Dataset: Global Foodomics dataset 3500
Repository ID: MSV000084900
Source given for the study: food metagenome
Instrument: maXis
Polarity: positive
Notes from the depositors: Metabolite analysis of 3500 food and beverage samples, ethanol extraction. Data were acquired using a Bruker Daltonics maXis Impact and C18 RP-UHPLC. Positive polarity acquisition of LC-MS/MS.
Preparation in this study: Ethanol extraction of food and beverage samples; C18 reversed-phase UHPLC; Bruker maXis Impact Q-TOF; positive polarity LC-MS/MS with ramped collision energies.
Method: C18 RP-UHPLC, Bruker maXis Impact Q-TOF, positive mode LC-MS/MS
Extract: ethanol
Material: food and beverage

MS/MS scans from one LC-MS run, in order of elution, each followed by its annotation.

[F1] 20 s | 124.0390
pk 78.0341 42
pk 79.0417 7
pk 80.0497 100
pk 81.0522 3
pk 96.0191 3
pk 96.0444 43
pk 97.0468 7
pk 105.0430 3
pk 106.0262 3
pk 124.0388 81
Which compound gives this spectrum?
Composition C6H6NO2+; not identified further. Likely class: Pyridines and derivatives.
Peak formulas, by exact mass: 78.0341: C5H4N+ loss of CH2O2; 80.0497: C5H6N+ loss of CO2; 96.0444: C5H6NO+ loss of CO; 124.0388: C6H6NO2+ precursor

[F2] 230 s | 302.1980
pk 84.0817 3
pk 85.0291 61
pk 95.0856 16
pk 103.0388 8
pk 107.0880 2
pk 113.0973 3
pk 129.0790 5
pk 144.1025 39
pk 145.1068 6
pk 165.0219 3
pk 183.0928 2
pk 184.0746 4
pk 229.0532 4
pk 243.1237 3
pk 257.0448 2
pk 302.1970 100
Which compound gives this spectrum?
CAR 8:1;O, C15H27NO5, [M+H]+; acylcarnitine by its class-specific fragments.
Peak formulas, by exact mass: 84.0817: C5H10N+; 85.0291: C4H5O2+; 95.0856: C7H11+; 103.0388: C4H7O3+ loss of C11H21NO2; 144.1025: C7H14NO2+ loss of C8H14O3; 243.1237: C12H19O5+ loss of C3H9N; 302.1970: C15H28NO5+ precursor
